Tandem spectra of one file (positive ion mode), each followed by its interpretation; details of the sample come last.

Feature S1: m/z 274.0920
**+++ 50-100%** 274.0921 [precursor] / 121.0284 [C7H5O2+]
**++ 10-50%** 232.0820 [C9H14NO6+ (loss of C2H2O)] / 214.0717 [C9H12NO5+ (loss of C2H4O2)] / 197.0449 [C9H9O5+ (loss of C2H7NO2)] / 196.0604 [C9H10NO4+ (loss of C2H6O3)] / 179.0338 [C9H7O4+ (loss of C2H9NO3)] / 167.0342 [C8H7O4+] / 151.0392 [C8H7O3+] / 150.0553 [C8H8NO2+] / 138.0551 [C7H8NO2+] / 112.0394 [C5H6NO2+] / 110.0597 [C6H8NO+] / 60.0449 [C2H6NO+]
Which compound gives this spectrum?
C11H19NO9, seen as [M+H-2H2O]+. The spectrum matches N-acetylneuraminate, CC(=O)NC1C(O)CC(O)(C(=O)O)OC1C(O)C(O)CO (MSI level 2). (Organooxygen compounds). tR 0.2 min.

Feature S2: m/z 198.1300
**+++ 50-100%** 91.0543 [C7H7+]
**++ 10-50%** 198.1285 [precursor] / 74.0967
**+ 0-10%** 174.9844
Annotation?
Ion formula C14H16N+; adduct and structure open. tR 2.7 min.

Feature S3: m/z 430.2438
**+++ 50-100%** 216.1232 [C10H18NO4+]
**++ 10-50%** 430.2440 [precursor] / 159.0653 [C7H11O4+] / 123.1169 [C9H15+] / 115.0390 [C5H7O3+]
**+ 0-10%** 242.1387 [C12H20NO4+] / 217.1266 / 176.0917 [C7H14NO4+] / 102.0914 [C5H12NO+] / 99.0443 [C5H7O2+] / 84.0808 [C5H10N+] / 81.0701 [C6H9+]
What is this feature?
Ion formula C21H36NO8+; adduct and structure open. Class: Carboxylic acids and derivatives. tR 3.1 min.

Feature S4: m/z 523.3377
**+++ 50-100%** 394.2744 [C26H36NO2+] / 337.2524
**++ 10-50%** 487.3169 [C28H43N2O5+ (loss of 2 H2O)] / 469.3059 [C28H41N2O4+ (loss of 3 H2O)] / 412.2852 [C26H38NO3+] / 395.2767 / 366.2787 [C25H36NO+] / 319.2419 / 295.2415 [C22H31+] / 293.2265 / 209.1329 [C16H17+] / 133.0608 [C4H9N2O3+] / 114.0551 [C5H8NO2+] / 76.0396
Which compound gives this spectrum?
Level 2: C28H46N2O7 | [M+H]+ | CC(CCC(=O)NCC(=O)NCC(=O)O)C1CCC2C3C(O)CC4CC(O)CCC4(C)C3CC(O)C12C The spectrum does not separate it from CC(CCC(=O)NCC(=O)O)C1CCC2C3C(O)CC4CC(O)CCC4(C)C3CC(NCC(=O)O)C12C. tR 4.4 min.

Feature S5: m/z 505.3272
**+++ 50-100%** 394.2741 [C26H36NO2+] / 337.2524 [C24H33O+]
**++ 10-50%** 469.3057 [C28H41N2O4+ (loss of 2 H2O)] / 412.2841 [C26H38NO3+ (loss of C2H7NO3)] / 395.2777 / 366.2782 / 319.2420 / 295.2419 [C22H31+] / 293.2256 / 227.1431 [C16H19O+] / 209.1325 [C16H17+] / 133.0608 [C4H9N2O3+ (piece *NCC(=O)NCC(=O)O)] / 114.0550 [C5H8NO2+] / 76.0396
Which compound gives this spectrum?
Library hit: CC(CCC(=O)NCC(=O)NCC(=O)O)C1CCC2C3C(O)CC4CC(O)CCC4(C)C3CC(O)C12C; C28H46N2O7; [M+H-H2O]+. tR 4.4 min.

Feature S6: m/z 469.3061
**+++ 50-100%** 394.2743 [C26H36NO2+ (loss of C2H5NO2)] / 337.2525 [C24H33O+]
**++ 10-50%** 469.3062 [precursor] / 395.2780 / 366.2803 [C25H36NO+] / 338.2566 / 319.2420 [C24H31+] / 295.2417 [C22H31+] / 293.2260 [C22H29+] / 227.1435 [C16H19O+] / 209.1324 [C16H17+] / 133.0608 [C4H9N2O3+] / 114.0551 / 76.0396
Identity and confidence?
Level 3: related to the [M+H-2H2O]+ ion of a known compound, CC(CCC(=O)NCC(=O)NCC(=O)O)C1CCC2C3CCC4CC(O)CCC4(C)C3CC(O)C12C, with -H2 (-2.0157 Da). Ion formula C28H41N2O4+. The formula is firmer than the structure. May be an in-source fragment of S4. tR 4.4 min.

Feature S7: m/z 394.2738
**+++ 50-100%** 394.2742 [precursor] / 295.2416 [C22H31+ (loss of C4H5NO2)]
**++ 10-50%** 366.2801 [C25H36NO+ (loss of CO)] / 337.2528 [C24H33O+ (loss of C2H3NO)] / 319.2417 [C24H31+ (loss of C2H5NO2)] / 293.2270 [C22H29+] / 114.0550 [C5H8NO2+] / 112.0394 [C5H6NO2+]
**+ 0-10%** 365.7190 / 288.1730 / 209.1319 [C16H17+] / 199.1494 / 197.1886 / 91.9254
What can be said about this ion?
Tentative composition C26H36NO2+. tR 4.4 min.

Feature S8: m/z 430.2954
**+++ 50-100%** 412.2849 [C26H38NO3+ (loss of H2O)] / 337.2524 [C24H33O+ (loss of C2H7NO3)] / 76.0396 [C2H6NO2+]
**++ 10-50%** 430.2946 [precursor] / 413.2878 / 319.2418 [C24H31+] / 227.1784 / 227.1434 [C16H19O+] / 213.1639 [C16H21+] / 209.1326 [C16H17+] / 199.1479 [C15H19+] / 159.1168 [C12H15+] / 158.0814 [C7H12NO3+] / 107.0857 [C8H11+]
What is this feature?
Ion formula C26H40NO4+; adduct and structure open. Class: Steroids and steroid derivatives. tR 4.5 min.

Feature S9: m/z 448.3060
**+++ 50-100%** 412.2848 [C26H38NO3+ (loss of 2 H2O)] / 337.2525 [C24H33O+]
**++ 10-50%** 430.2952 [C26H40NO4+ (loss of H2O)] / 413.2898 / 319.2412 / 227.1793 [C17H23+] / 227.1437 [C16H19O+] / 225.1649 [C17H21+] / 213.1637 [C16H21+] / 209.1324 [C16H17+] / 199.1487 [C15H19+] / 159.1170 [C12H15+] / 158.0814 [C7H12NO3+] / 76.0395 [C2H6NO2+]
Which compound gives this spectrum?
Ion formula C26H42NO5+; adduct and structure open. Class: Steroids and steroid derivatives. tR 4.5 min.

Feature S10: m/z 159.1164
**+++ 50-100%** 159.1169 [precursor]
**++ 10-50%** 144.0937 [C11H12+•] / 131.0857 [C10H11+ (loss of C2H4)]
**+ 0-10%** 146.9605 / 131.9744 / 129.0697 [C10H9+ (loss of C2H6)] / 119.0857 [C9H11+ (loss of C3H4)] / 117.9593 / 117.0699 [C9H9+ (loss of C3H6)] / 113.9635 / 105.0699 [C8H9+ (loss of C4H6)] / 76.0396 / 67.0546 [C5H7+ (loss of C7H8)] / 55.0546 [C4H7+]
Best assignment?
Ion formula C12H15+; adduct and structure open. tR 4.5 min.
Chance of each structure for C12H16O [M+H-H2O]+: 9% 4,6-dimethyl-1,2,3,4-tetrahydronaphthalen-1-ol, Cc1ccc2c(c1)C(C)CCC2O; 9% 1,6-dimethyl-3,4-dihydro-2H-naphthalen-1-ol, Cc1ccc2c(c1)CCCC2(C)O; 5% 4,5-dimethyl-1,2,3,4-tetrahydronaphthalen-1-ol, Cc1cccc2c1C(C)CCC2O; 3% 2,2,5-trimethyl-1,3-dihydroinden-1-ol, Cc1ccc2c(c1)CC(C)(C)C2O; 74% other

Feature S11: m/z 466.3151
**+++ 50-100%** 412.2849 [C26H38NO3+ (loss of 3 H2O)] / 337.2525 [C24H33O+]
**++ 10-50%** 430.2951 [C26H40NO4+ (loss of 2 H2O)] / 413.2879 / 355.2631 [C24H35O2+] / 319.2419 [C24H31+] / 227.1786 [C17H23+] / 227.1433 [C16H19O+] / 213.1639 [C16H21+] / 209.1326 [C16H17+] / 199.1481 [C15H19+] / 159.1170 [C12H15+] / 158.0813 [C7H12NO3+ (piece *C(C)CCC(=O)NCC(=O)O)] / 76.0396 [C2H6NO2+]
Identity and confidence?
[M+H]+, C26H43NO6, CC(CCC(=O)NCC(=O)O)C1CCC2C3C(O)CC4CC(O)CCC4(C)C3CC(O)C12C, glycocholic acid [level 2]. (Steroids and steroid derivatives). tR 4.5 min.

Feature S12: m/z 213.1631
**+++ 50-100%** 213.1639 [precursor]
**++ 10-50%** 171.1170 [C13H15+ (loss of C3H6)] / 157.1013 [C12H13+ (loss of C4H8)]
**+ 0-10%** 185.1325 [C14H17+ (loss of C2H4)] / 145.1012 [C11H13+ (loss of C5H8)] / 143.0857 [C11H11+ (loss of C5H10)] / 133.1011 [C10H13+ (loss of C6H8)] / 131.0855 [C10H11+ (loss of C6H10)] / 119.0857 [C9H11+ (loss of C7H10)] / 109.1012 [C8H13+] / 105.0699 [C8H9+] / 95.0856 [C7H11+] / 93.0699 [C7H9+] / 91.0543 [C7H7+]
Identity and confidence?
Ion formula C16H21+; adduct and structure open. May be an in-source fragment. tR 4.5 min.

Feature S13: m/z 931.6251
**+++ 50-100%** 412.2848 [C26H38NO3+]
**++ 10-50%** 448.3054 [C26H42NO5+] / 430.2951 [C26H40NO4+] / 413.2880 / 337.2524 [C24H33O+] / 319.2419 [C24H31+] / 227.1434 [C16H19O+] / 209.1326 [C16H17+] / 158.0813 [C7H12NO3+] / 76.0395 [C2H6NO2+]
**+ 0-10%** 466.3166 [C26H44NO6+] / 431.2978 / 227.1786 / 213.1639 [C16H21+]
Identity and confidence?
Ion formula C52H87N2O12+; adduct and structure open. Class: Steroids and steroid derivatives. tR 4.5 min.
Chance of each structure for C26H43NO6 [2M+H]+: 30% glycocholic acid, CC(CCC(=O)NCC(=O)O)C1CCC2C3C(O)CC4CC(O)CCC4(C)C3CC(O)C12C; 8% CC(CCC(=O)NCC(=O)O)C1CCC2C3(O)CCC4CC(O)CCC4(C)C3CC(O)C12C; 5% glycohyocholic acid, CC(CCC(=O)NCC(=O)O)C1CCC2C3C(O)C(O)C4CC(O)CCC4(C)C3CCC12C; 57% other

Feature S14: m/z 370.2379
**+++ 50-100%** 295.2052 [C21H27O+ (loss of C2H5NO2)] / 277.1948 [C21H25+ (loss of C2H7NO3)] / 171.1169 [C13H15+]
**++ 10-50%** 370.2378 [precursor] / 235.1481 [C18H19+] / 199.1482 [C15H19+] / 197.1324 [C15H17+] / 185.1325 [C14H17+] / 183.1169 [C14H15+] / 159.1169 [C12H15+] / 157.1013 [C12H13+] / 133.1013 [C10H13+] / 119.0856 [C9H11+] / 76.0396 [C2H6NO2+]
Annotation?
Tentative composition C23H32NO3+. tR 4.5 min.

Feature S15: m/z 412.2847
**+++ 50-100%** 412.2849 [precursor] / 337.2526 [C24H33O+ (loss of C2H5NO2)] / 319.2420 [C24H31+ (loss of C2H7NO3)]
**++ 10-50%** 227.1786 [C17H23+] / 227.1433 [C16H19O+] / 225.1633 [C17H21+] / 213.1639 [C16H21+] / 211.1481 [C16H19+] / 209.1327 [C16H17+] / 199.1478 [C15H19+] / 159.1170 [C12H15+] / 158.0812 [C7H12NO3+] / 133.1011 [C10H13+] / 76.0395 [C2H6NO2+]
What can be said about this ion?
Ion C26H38NO3+, likely [M+H-2H2O]+ of C26H41NO5; structure open. Class: Steroids and steroid derivatives. tR 4.7 min.

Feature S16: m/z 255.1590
**+++ 50-100%** 195.1380 [C12H19O2+ (loss of C2H4O2)]
**++ 10-50%** 255.1601 [precursor] / 250.9396 / 232.9278 / 151.1487 [C11H19+] / 149.1326 [C11H17+] / 139.0760 [C8H11O2+] / 109.1011 [C8H13+]
**+ 0-10%** 204.9346 / 176.9383 / 167.1424 [C11H19O+ (loss of C3H4O3)] / 137.0964 [C9H13O+] / 84.9600 / 57.0706 [C4H9+]
Best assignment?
Ion C14H23O4+, likely [M+H]+ of C14H22O4; structure open. tR 4.8 min.

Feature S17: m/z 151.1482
**+++ 50-100%** 151.1483 [precursor] / 109.1012 [C8H13+ (loss of C3H6)]
**++ 10-50%** 128.0192 / 123.1169 [C9H15+ (loss of C2H4)] / 97.0099 / 95.0855 [C7H11+ (loss of C4H8)] / 87.0041 / 57.0705 [C4H9+ (loss of C7H10)]
**+ 0-10%** 113.9639 / 107.9596 / 107.0860 [C8H11+ (loss of C3H8)] / 88.0042 / 81.0700 [C6H9+ (loss of C5H10)] / 67.0547 [C5H7+ (loss of C6H12)]
Which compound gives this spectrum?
Ion formula C11H19+; adduct and structure open. tR 4.8 min.

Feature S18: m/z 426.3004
**+++ 50-100%** 337.2527 [C24H33O+ (loss of C3H7NO2)] / 90.0551 [C3H8NO2+]
**++ 10-50%** 426.3007 [precursor] / 319.2420 [C24H31+] / 227.1788 [C17H23+] / 227.1436 [C16H19O+] / 225.1640 [C17H21+] / 213.1639 [C16H21+] / 211.1482 [C16H19+] / 209.1327 [C16H17+] / 199.1482 [C15H19+] / 172.0971 [C8H14NO3+] / 159.1170 [C12H15+] / 107.0856 [C8H11+]
Best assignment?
Level 3: related to the [M+H-2H2O]+ ion of Ala-DCA, CC(NC(=O)CCC(C)C1CCC2C3CCC4CC(O)CCC4(C)C3CC(O)C12C)C(=O)O, with -H2 (-2.0157 Da). Ion formula C27H40NO3+. Treat the relationship as a lead only. tR 4.8 min.

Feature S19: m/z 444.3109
**+++ 50-100%** 426.3007 [C27H40NO3+ (loss of H2O)] / 337.2528 [C24H33O+] / 90.0551 [C3H8NO2+]
**++ 10-50%** 427.3044 / 319.2421 [C24H31+] / 227.1791 [C17H23+] / 227.1437 [C16H19O+] / 213.1640 [C16H21+] / 209.1328 [C16H17+] / 199.1482 [C15H19+] / 172.0971 [C8H14NO3+] / 159.1170 [C12H15+]
**+ 0-10%** 225.1642 [C17H21+] / 107.0857 [C8H11+]
Best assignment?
Ion formula C27H42NO4+; adduct and structure open. Class: Steroids and steroid derivatives. tR 4.8 min.

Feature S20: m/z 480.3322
**+++ 50-100%** 426.3006 [C27H40NO3+ (loss of 3 H2O)] / 337.2527 [C24H33O+] / 90.0551 [C3H8NO2+]
**++ 10-50%** 444.3132 / 427.3037 / 338.2563 / 319.2421 [C24H31+] / 227.1786 [C17H23+] / 227.1434 [C16H19O+] / 213.1642 [C16H21+] / 209.1327 [C16H17+] / 199.1484 [C15H19+] / 172.0970 [C8H14NO3+ (piece *C(C)CCC(=O)NC(C)C(=O)O)] / 159.1170 [C12H15+]
Annotation?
Ala-CA, C27H45NO6, [M+H]+, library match (level 2). SMILES CC(NC(=O)CCC(C)C1CCC2C3C(O)CC4CC(O)CCC4(C)C3CC(O)C12C)C(=O)O. tR 4.8 min.

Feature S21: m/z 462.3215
**+++ 50-100%** 426.3005 [C27H40NO3+ (loss of 2 H2O)] / 337.2527 [C24H33O+] / 90.0551 [C3H8NO2+]
**++ 10-50%** 444.3115 [C27H42NO4+ (loss of H2O)] / 427.3043 / 338.2559 / 319.2419 [C24H31+] / 227.1792 [C17H23+] / 227.1435 [C16H19O+] / 213.1638 [C16H21+] / 211.1485 [C16H19+] / 209.1327 [C16H17+] / 199.1481 [C15H19+] / 172.0970 [C8H14NO3+ (piece *C(C)CCC(=O)NC(C)C(=O)O)]
Which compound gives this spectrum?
[M+H-H2O]+, C27H45NO6, CC(NC(=O)CCC(C)C1CCC2C3C(O)CC4CC(O)CCC4(C)C3CC(O)C12C)C(=O)O, Ala-CA [level 2]. tR 4.8 min.

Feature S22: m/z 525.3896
**+++ 50-100%** 426.3008 [C27H40NO3+ (loss of C2H13NO3)] / 337.2531
**++ 10-50%** 444.3118 [C27H42NO4+ (loss of C2H11NO2)] / 427.3044 / 319.2425 / 209.1324 [C16H17+] / 172.0975 [C8H14NO3+] / 90.0552 [C3H8NO2+]
**+ 0-10%** 480.3327 [C27H46NO6+ (loss of C2H7N)] / 462.3235 / 338.2565 / 227.1436 [C16H19O+] / 225.1639 [C17H21+] / 213.1638 [C16H21+]
Annotation?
Ion C29H53N2O6+, likely [M+NH4]+ of C29H49NO6; structure open. Class: Steroids and steroid derivatives. tR 4.8 min.

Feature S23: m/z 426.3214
**+++ 50-100%** 355.2634 [C24H35O2+ (loss of H9NO3)]
**++ 10-50%** 373.2743 [C24H37O3+ (loss of 2 H2O + NH3)] / 356.2684
**+ 0-10%** 337.2512 / 213.1639 [C16H21+] / 159.1172 [C12H15+] / 145.1017
What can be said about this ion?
Putatively cholic acid (C24H40O5, [M+NH4]+): CC(CCC(=O)O)C1CCC2C3C(O)CC4CC(O)CCC4(C)C3CC(O)C12C. Compound class: Lipids and lipid-like molecules / Steroids and steroid derivatives. tR 5.0 min.

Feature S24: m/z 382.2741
**+++ 50-100%** 382.2748 [precursor] / 337.2522 [C24H33O+ (loss of CH3NO)]
**++ 10-50%** 319.2432 [C24H31+ (loss of CH5NO2)] / 227.1440 [C16H19O+] / 209.1327 [C16H17+]
**+ 0-10%** 338.2544 / 255.1747 [C18H23O+] / 225.1638 [C17H21+] / 199.1497 / 144.0725 / 133.1012 [C10H13+] / 120.1234 / 113.9861 / 95.0855 [C7H11+]
What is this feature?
Ion formula C25H36NO2+; adduct and structure open. Class: Steroids and steroid derivatives. tR 5.0 min.

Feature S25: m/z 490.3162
**+++ 50-100%** 412.2847 [C26H38NO3+ (loss of C2H6O3)] / 337.2529 [C24H33O+]
**++ 10-50%** 413.2871 / 319.2416 / 227.1794 [C17H23+] / 227.1436 [C16H19O+] / 213.1641 [C16H21+] / 209.1324 [C16H17+] / 199.1478 [C15H19+] / 158.0814 [C7H12NO3+] / 76.0395 [C2H6NO2+]
**+ 0-10%** 338.2556 / 159.1169 [C12H15+] / 107.0857 [C8H11+]
Identity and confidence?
Ion formula C28H44NO6+; adduct and structure open. Class: Steroids and steroid derivatives. tR 5.0 min.

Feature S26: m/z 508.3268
**+++ 50-100%** 412.2842 [C26H38NO3+ (loss of C2H8O4)] / 337.2530
**++ 10-50%** 319.2439 / 227.1435 [C16H19O+] / 213.1638 [C16H21+] / 209.1321 [C16H17+] / 76.0396 [C2H6NO2+]
**+ 0-10%** 211.1484 [C16H19+] / 199.1475 [C15H19+] / 159.1170 [C12H15+] / 158.0813 [C7H12NO3+] / 118.1479 / 107.0854 [C8H11+] / 80.9476
What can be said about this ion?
Ion C28H46NO7+, likely [M+H]+ of C28H45NO7; structure open. Class: Steroids and steroid derivatives. tR 5.1 min.

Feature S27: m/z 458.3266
**+++ 50-100%** 440.3159 [C28H42NO3+ (loss of H2O)] / 337.2524 [C24H33O+] / 104.0707 [C4H10NO2+]
**++ 10-50%** 319.2419 / 227.1428 [C16H19O+] / 213.1637 [C16H21+] / 209.1328 [C16H17+] / 186.1126 [C9H16NO3+]
**+ 0-10%** 441.3175 / 338.2533 / 229.1599 / 227.1792 [C17H23+] / 133.1013 [C10H13+] / 105.0702 [C8H9+]
Which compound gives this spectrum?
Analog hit: Ala-CA | CC(NC(=O)CCC(C)C1CCC2C3C(O)CC4CC(O)CCC4(C)C3CC(O)C12C)C(=O)O | [M+H-2H2O]+ | delta +14.0157 | +CH2. Ion formula C28H44NO4+. Probably one more CH2 (methylated form or homolog); the site is not known. Treat the relationship as a lead only. tR 5.1 min.

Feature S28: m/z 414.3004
**+++ 50-100%** 414.2998 [precursor]
**++ 10-50%** 339.2688 [C24H35O+ (loss of C2H5NO2)] / 321.2574 [C24H33+ (loss of C2H7NO3)] / 215.1797 [C16H23+] / 201.1635 [C15H21+] / 158.0813 [C7H12NO3+] / 81.0700 [C6H9+] / 76.0396 [C2H6NO2+]
**+ 0-10%** 338.2552 / 229.1588 [C16H21O+] / 211.1479 [C16H19+] / 149.1329 [C11H17+] / 135.1168 [C10H15+] / 93.0703 [C7H9+]
Best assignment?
Ion formula C26H40NO3+; adduct and structure open. Class: Steroids and steroid derivatives. tR 5.1 min.

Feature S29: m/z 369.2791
**+++ 50-100%** 369.2791 [precursor]
**++ 10-50%** 337.2523 [C24H33O+ (loss of CH4O)] / 319.2416 [C24H31+ (loss of CH6O2)] / 227.1435 [C16H19O+] / 213.1639 [C16H21+] / 199.1480 [C15H19+] / 159.1169 [C12H15+] / 115.0755 [C6H11O2+]
**+ 0-10%** 227.1792 [C17H23+] / 145.1012 [C11H13+] / 107.0856 [C8H11+] / 105.0700 [C8H9+] / 95.0856 [C7H11+] / 81.0700 [C6H9+]
Identity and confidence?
Ion formula C25H37O2+; adduct and structure open. Class: Steroids and steroid derivatives. tR 5.7 min.

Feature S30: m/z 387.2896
**+++ 50-100%** 369.2789 [C25H37O2+ (loss of H2O)]
**++ 10-50%** 387.2896 [precursor] / 370.2827 / 337.2524 [C24H33O+ (loss of CH6O2)] / 319.2415 [C24H31+ (loss of CH8O3)] / 227.1434 [C16H19O+] / 213.1637 [C16H21+] / 199.1482 [C15H19+] / 159.1169 [C12H15+] / 115.0756 [C6H11O2+] / 95.0855 [C7H11+]
**+ 0-10%** 227.1777 / 209.1328 [C16H17+] / 145.1015 [C11H13+]
Best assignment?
Ion formula C25H39O3+; adduct and structure open. Class: Steroids and steroid derivatives. tR 5.7 min.

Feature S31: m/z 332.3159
**+++ 50-100%** 332.3155 [precursor] / 122.0813 [C4H12NO3+]
**++ 10-50%** 74.0605 [C3H8NO+] / 71.0859 [C5H11+] / 58.0654 [C3H8N+]
**+ 0-10%** 309.9057 / 230.9248 / 187.9870 / 183.9671 / 97.9372 / 71.9218 / 57.0705 [C4H9+] / 56.0500 [C3H6N+]
What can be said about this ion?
Ion formula C19H42NO3+; adduct and structure open. Class: Organonitrogen compounds. tR 5.9 min.
Chance of each structure for C19H42NO3 [M]+: 15% CCCCCCCCCCCCCCC[N+](O)(CCO)CCO (in silico); 85% other

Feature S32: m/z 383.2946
**+++ 50-100%** 383.2943 [precursor]
**++ 10-50%** 337.2525 [C24H33O+ (loss of C2H6O)] / 319.2415 [C24H31+ (loss of C2H8O2)] / 227.1790 [C17H23+] / 227.1432 [C16H19O+] / 213.1639 [C16H21+] / 211.1481 [C16H19+] / 199.1485 [C15H19+] / 159.1168 [C12H15+] / 145.1016 [C11H13+] / 107.0856 [C8H11+] / 101.0598 [C5H9O2+] / 81.0700 [C6H9+]
**+ 0-10%** 147.1165 [C11H15+]
Annotation?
Ion formula C26H39O2+; adduct and structure open. Class: Steroids and steroid derivatives. tR 6.0 min.

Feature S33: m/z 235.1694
**+++ 50-100%** 235.1694 [precursor]
**++ 10-50%** 179.1062 [C11H15O2+ (loss of C4H8)] / 57.0704 [C4H9+]
**+ 0-10%** 212.9424 / 211.9406 / 195.0876 / 180.0014 / 100.1150 / 84.9598
What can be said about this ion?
Ion C15H23O2+, likely [M+H]+ of C15H22O2; structure open. tR 6.3 min.
Chance of each structure for C15H22O2 [M+H]+: 30% 3,5-Ditert-butyl-4-hydroxybenzaldehyde, CC(C)(C)c1cc(C=O)cc(C(C)(C)C)c1O; 9% 3,5-Di-tert-butylsalicylaldehyde, CC(C)(C)c1cc(C=O)c(O)c(C(C)(C)C)c1; 3% butan-2-yl 4-tert-butylbenzoate, CCC(C)OC(=O)c1ccc(C(C)(C)C)cc1; 58% other

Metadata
Instrument: Q Exactive
Material: glycocholic acid
Run type: standard
Method: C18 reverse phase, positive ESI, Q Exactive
Title: ONR Primary Bile acids
